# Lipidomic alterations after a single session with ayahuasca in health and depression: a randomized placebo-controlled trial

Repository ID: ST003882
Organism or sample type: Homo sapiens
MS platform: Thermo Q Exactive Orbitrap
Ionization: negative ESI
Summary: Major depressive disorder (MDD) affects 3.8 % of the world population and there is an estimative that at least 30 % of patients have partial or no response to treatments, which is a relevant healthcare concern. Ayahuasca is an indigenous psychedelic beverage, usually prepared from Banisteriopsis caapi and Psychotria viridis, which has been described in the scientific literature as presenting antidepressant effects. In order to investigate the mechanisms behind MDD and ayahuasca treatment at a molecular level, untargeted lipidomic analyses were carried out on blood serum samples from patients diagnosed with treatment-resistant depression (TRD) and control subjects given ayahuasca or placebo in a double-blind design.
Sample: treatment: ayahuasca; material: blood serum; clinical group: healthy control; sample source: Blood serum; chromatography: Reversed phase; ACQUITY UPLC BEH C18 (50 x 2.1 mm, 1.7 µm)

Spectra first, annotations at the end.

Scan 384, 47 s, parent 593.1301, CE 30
121.029, 100 [C7H5O2-]
122.033, 7
165.019, 7 [C8H5O4-]
209.045, 61 [C10H9O5-]
210.049, 7
593.130, 5 [C30H25O13- precursor]
Scan 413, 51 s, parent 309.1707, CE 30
61.988, 9
99.009, 100 [C4H3O3-]
151.076, 5 [C9H11O2- (loss of C8H14O3)]
152.084, 11 [C9H12O2-•]
209.155, 49 [C13H21O2- (loss of C4H4O3)]
210.158, 6
265.181, 5 [C16H25O3- (loss of CO2)]
274.881, 45
292.891, 28
309.171, 10 [C17H25O5- precursor]
Scan 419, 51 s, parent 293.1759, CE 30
71.014, 9 [C3H3O2-]
220.147, 35 [C14H20O2-•]
221.154, 100 [C14H21O2- (loss of C3H4O2)]
222.158, 16
236.105, 97 [C13H16O4-•]
237.109, 16
274.881, 4
293.176, 11 [C17H25O4- precursor]
Scan 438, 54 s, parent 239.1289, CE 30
101.061, 7 [C5H9O2- (loss of C8H10O2)]
149.009, 14
154.063, 34 [C8H10O3-•]
167.144, 8 [C11H19O- (loss of C2O3)]
172.958, 7
195.139, 100 [C12H19O2- (loss of CO2)]
196.142, 13
223.028, 10
237.109, 7
239.128, 7 [C13H19O4- precursor]
Scan 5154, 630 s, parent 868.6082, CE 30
61.988, 12
78.959, 13 [O3P-]
168.043, 15 [C4H11NO4P-]
259.243, 8 [C19H31-]
283.264, 66 [C18H35O2-]
284.268, 9
303.233, 100 [C20H31O2-]
304.236, 19
794.570, 21 [C45H81NO8P- (loss of C3H6O2)]
795.564, 10
Scan 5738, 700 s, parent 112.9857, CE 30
68.996, 100 [CF3- (loss of CO2)]
112.986, 6 [C2F3O2- precursor]
Scan 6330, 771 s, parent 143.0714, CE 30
59.014, 100 [C2H3O2- (loss of C5H8O)]
60.017, 7
61.988, 29

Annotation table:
384 (593.1301): Likely formula C30H26O13 ([M-H]-, ion C30H25O13-). Estimated probability 0.93.
Structure candidates for C30H26O13 [M-H]-, most likely first: O=C(O)c1ccc(C(=O)OCCOC(=O)c2ccc(C(=O)OCCOC(=O)c3ccc(C(=O)OCCO)cc3)cc2)cc1 (0.29) | not listed (0.71)
413 (309.1707): Ion formula C17H25O5-; adduct and structure open.
419 (293.1759): Ion formula C17H25O4-; adduct and structure open.
438 (239.1289): Likely formula C13H20O4 ([M-H]-, ion C13H19O4-). Estimated probability 0.97.
5154 (868.6082): Head-group and chain ions give phosphatidylcholine: PC 18:0_20:4, C46H84NO8P, [M+CH3COO]-. Chain lengths come from the fragments; sn-positions and double-bond positions are open.
5738 (112.9857): Likely formula C2HF3O2 ([M-H]-, ion C2F3O2-).
Structure candidates for C2HF3O2 [M-H]-, most likely first: Trifluoroacetic acid, O=C(O)C(F)(F)F (0.49) | 2,2-difluoro-2-hydroxyacetyl fluoride, O=C(F)C(O)(F)F (0.10) | difluoromethyl carbonofluoridate, O=C(F)OC(F)F (0.05) | not listed (0.36)
6330 (143.0714): Ion formula C7H11O3-; adduct and structure open.
